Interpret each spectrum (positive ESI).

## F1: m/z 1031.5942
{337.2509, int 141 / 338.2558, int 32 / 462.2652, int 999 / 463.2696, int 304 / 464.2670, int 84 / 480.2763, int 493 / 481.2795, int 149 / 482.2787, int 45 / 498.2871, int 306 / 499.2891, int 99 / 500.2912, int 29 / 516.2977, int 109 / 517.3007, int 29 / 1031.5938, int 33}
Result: Composition C52H91N2O14S2+; not identified further. Likely class: Steroids and steroid derivatives. (p = 1.00). Eluted at 4.3 min.

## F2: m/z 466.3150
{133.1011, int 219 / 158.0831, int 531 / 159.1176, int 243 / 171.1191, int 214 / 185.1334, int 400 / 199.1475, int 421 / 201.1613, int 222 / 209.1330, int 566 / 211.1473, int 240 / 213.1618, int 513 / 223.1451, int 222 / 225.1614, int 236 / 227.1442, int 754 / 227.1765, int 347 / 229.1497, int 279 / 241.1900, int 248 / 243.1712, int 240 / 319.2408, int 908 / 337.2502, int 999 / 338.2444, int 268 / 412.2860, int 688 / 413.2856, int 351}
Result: C26H43NO6, [M+H]+: glycocholic acid or an isomer (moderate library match). CC(CCC(=O)NCC(=O)O)C1CCC2C3C(O)CC4CC(O)CCC4(C)C3CC(O)C12C. Class: Lipids and lipid-like molecules > Steroids and steroid derivatives. Eluted at 4.6 min.
Peak assignments: m/z 412.2860 C26H38NO3+ (3 H2O lost) | m/z 337.2502 C24H33O+ | m/z 319.2408 C24H31+ | m/z 227.1442 C16H19O+ | m/z 225.1614 C17H21+ | m/z 213.1618 C16H21+ | m/z 211.1473 C16H19+ | m/z 209.1330 C16H17+ | m/z 199.1475 C15H19+ | m/z 185.1334 C14H17+ | m/z 159.1176 C12H15+ | m/z 133.1011 C10H13+

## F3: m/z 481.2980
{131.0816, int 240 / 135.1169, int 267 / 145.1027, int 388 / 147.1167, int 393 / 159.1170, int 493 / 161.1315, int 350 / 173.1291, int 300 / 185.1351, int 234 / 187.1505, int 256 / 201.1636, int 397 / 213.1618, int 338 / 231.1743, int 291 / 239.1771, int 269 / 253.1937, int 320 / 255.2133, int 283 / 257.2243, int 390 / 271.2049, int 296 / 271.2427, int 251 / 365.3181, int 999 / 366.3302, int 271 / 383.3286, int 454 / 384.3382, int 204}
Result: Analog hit: a known compound | CC(CCC(CCO)OS(=O)(=O)O)C1CCC2C3C(O)CC4CC(O)CCC4(C)C3CC(O)C12C | [M+H-2H2O]+ | delta -1.9793 | +CH2 -O. That gives C27H45O5S+. The formula is firmer than the structure. Eluted at 5.5 min.
Peak assignments: m/z 383.3286 C27H43O+ (H2O4S lost) | m/z 271.2049 C19H27O+ | m/z 257.2243 C19H29+ | m/z 255.2133 C16H31S+ | m/z 253.1937 C19H25+ | m/z 239.1771 C18H23+ | m/z 231.1743 C16H23O+ | m/z 213.1618 C16H21+ | m/z 201.1636 C15H21+ | m/z 187.1505 C11H23S+ | m/z 185.1351 C11H21S+ | m/z 161.1315 C12H17+ | m/z 159.1170 C12H15+ | m/z 147.1167 C11H15+ | m/z 135.1169 C10H15+

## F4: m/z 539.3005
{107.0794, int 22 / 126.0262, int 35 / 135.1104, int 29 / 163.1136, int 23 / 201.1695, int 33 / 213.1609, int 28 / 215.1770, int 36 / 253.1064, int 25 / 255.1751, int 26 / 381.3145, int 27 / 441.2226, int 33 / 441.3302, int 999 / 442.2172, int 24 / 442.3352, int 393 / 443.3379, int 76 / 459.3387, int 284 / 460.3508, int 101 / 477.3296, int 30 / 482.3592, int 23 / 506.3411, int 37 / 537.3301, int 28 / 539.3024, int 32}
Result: C27H48NaO7S+; most likely C27H48O7S as [M+Na]+. No structure assigned. Likely class: Steroids and steroid derivatives. (p = 0.95). Eluted at 5.5 min.
Peak assignments: m/z 539.3024 C27H48NaO7S+ precursor | m/z 441.3302 C27H46NaO3+ (H2O4S lost)

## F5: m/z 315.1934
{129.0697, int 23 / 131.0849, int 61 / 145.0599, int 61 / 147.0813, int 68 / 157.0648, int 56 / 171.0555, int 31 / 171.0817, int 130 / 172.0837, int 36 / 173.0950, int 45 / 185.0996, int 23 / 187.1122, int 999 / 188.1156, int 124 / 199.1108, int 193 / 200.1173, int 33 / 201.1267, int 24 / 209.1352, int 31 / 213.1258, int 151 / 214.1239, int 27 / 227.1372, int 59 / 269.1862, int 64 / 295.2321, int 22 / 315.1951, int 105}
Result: C20H26O3, seen as [M+H]+. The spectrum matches 1,4a-dimethyl-9-oxo-7-propan-2-yl-3,4,10,10a-tetrahydro-2H-phenanthrene-1-carboxylic acid, CC(C)c1ccc2c(c1)C(=O)CC1C(C)(C(=O)O)CCCC21C (MSI level 2). Eluted at 5.8 min.
Peak assignments: m/z 315.1951 C20H27O3+ precursor | m/z 213.1258 C15H17O+ | m/z 201.1267 C14H17O+ | m/z 199.1108 C14H15O+ | m/z 187.1122 C13H15O+ | m/z 173.0950 C12H13O+ | m/z 171.0817 C12H11O+ | m/z 157.0648 C11H9O+ | m/z 147.0813 C10H11O+ | m/z 131.0849 C10H11+ | m/z 129.0697 C10H9+

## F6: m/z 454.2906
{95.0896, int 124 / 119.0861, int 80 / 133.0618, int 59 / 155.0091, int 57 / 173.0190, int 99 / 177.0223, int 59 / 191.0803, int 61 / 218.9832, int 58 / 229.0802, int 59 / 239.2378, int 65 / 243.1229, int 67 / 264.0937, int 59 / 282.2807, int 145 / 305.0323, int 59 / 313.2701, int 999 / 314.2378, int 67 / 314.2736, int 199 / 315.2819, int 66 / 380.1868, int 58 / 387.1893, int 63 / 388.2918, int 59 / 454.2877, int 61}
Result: [M+H]+ of LPE 16:0, C21H44NO7P (rule-based lipid annotation). Eluted at 5.9 min.
Peak assignments: m/z 454.2877 C21H45NO7P+ precursor | m/z 282.2807 C18H36NO+ | m/z 239.2378 C16H31O+ | m/z 173.0190 C3H10O6P+ | m/z 155.0091 C3H8O5P+ | m/z 119.0861 C9H11+

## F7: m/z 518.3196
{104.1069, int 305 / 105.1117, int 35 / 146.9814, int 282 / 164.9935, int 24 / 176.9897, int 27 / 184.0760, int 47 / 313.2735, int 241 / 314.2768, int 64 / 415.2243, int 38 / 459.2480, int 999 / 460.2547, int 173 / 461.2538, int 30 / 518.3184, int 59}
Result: Lipid LPC 16:0 (C24H50NO7P, [M+Na]+); chains and positions are not fixed. (p = 0.96). Eluted at 5.9 min.
Peak assignments: m/z 518.3184 C24H50NNaO7P+ precursor | m/z 459.2480 C21H41NaO7P+ (C3H9N lost) | m/z 313.2735 C19H37O3+ | m/z 184.0760 C12H10NO+ | m/z 146.9814 C2H5NaO4P+ | m/z 104.1069 C5H14NO+

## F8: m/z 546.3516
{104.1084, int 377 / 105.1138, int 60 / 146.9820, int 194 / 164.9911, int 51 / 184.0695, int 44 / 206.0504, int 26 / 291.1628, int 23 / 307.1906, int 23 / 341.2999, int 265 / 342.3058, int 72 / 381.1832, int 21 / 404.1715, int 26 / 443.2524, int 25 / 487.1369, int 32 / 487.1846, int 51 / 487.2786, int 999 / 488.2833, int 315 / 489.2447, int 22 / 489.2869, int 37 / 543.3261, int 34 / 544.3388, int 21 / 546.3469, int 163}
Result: C26H54NO7P, [M+Na]+: LPC 18:0 or an isomer (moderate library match). Eluted at 6.4 min.
Peak assignments: m/z 546.3469 C26H54NNaO7P+ precursor | m/z 487.2786 C23H45NaO7P+ (C3H9N lost) | m/z 443.2524 C21H41NaO6P+ | m/z 146.9820 C2H5NaO4P+ | m/z 104.1084 C5H14NO+

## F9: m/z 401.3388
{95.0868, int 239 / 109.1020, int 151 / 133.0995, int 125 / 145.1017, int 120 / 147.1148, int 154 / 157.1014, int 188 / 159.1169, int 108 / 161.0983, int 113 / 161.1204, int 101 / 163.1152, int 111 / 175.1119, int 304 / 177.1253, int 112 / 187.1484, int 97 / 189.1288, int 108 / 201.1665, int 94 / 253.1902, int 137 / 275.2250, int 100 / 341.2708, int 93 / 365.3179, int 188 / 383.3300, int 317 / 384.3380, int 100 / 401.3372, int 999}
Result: Composition C27H45O2+; not identified further. Likely class: Steroids and steroid derivatives. (p = 0.99). Eluted at 8.0 min.
Peak assignments: m/z 401.3372 C27H45O2+ precursor | m/z 383.3300 C27H43O+ (H2O lost) | m/z 365.3179 C27H41+ (2 H2O lost) | m/z 189.1288 C13H17O+ | m/z 187.1484 C14H19+ | m/z 175.1119 C12H15O+ | m/z 159.1169 C12H15+ | m/z 157.1014 C12H13+ | m/z 145.1017 C11H13+ | m/z 133.0995 C10H13+ | m/z 109.1020 C8H13+ | m/z 95.0868 C7H11+
Possible structures for C27H44O2 [M+H]+ (probability): 0.30 alfacalcidol, C=C1C(=CC=C2CCCC3(C)C2CCC3C(C)CCCC(C)C)CC(O)CC1O | 0.06 Calcidiol, C=C1CCC(O)CC1=CC=C1CCCC2(C)C1CCC2C(C)CCCC(C)(C)O | 0.05 7-Dehydrocholesterol 5,6-oxide, CC(C)CCCC(C)C1CCC2C3=CC4OC45CC(O)CCC5(C)C3CCC21C | 0.03 Cholesta-5,7-diene-1,3-diol, CC(C)CCCC(C)C1CCC2C3=CC=C4CC(O)CC(O)C4(C)C3CCC21C | 0.56 something else

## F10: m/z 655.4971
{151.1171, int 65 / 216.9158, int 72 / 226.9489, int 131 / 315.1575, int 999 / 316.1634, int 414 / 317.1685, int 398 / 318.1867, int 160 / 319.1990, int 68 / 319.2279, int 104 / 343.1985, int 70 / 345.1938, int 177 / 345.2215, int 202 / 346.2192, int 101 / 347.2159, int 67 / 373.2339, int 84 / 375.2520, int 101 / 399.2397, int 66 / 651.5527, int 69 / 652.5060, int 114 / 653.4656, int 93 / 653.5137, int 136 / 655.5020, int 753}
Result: No confident match or formula. Eluted at 10.1 min.

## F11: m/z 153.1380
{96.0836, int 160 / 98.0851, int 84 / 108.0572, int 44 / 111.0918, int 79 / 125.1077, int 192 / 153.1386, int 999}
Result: Composition C9H17N2+; not identified further. (p = 1.00). Eluted at 10.8 min.
Peak assignments: m/z 153.1386 C9H17N2+ precursor | m/z 125.1077 C7H13N2+ (C2H4 lost) | m/z 111.0918 C6H11N2+ (C3H6 lost)

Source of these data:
Source given for the study: animalia
Acquired on: maXis
Preparation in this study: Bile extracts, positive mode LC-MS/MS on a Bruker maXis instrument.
Method: positive mode LC-MS/MS, maXis
Material: bile
Study: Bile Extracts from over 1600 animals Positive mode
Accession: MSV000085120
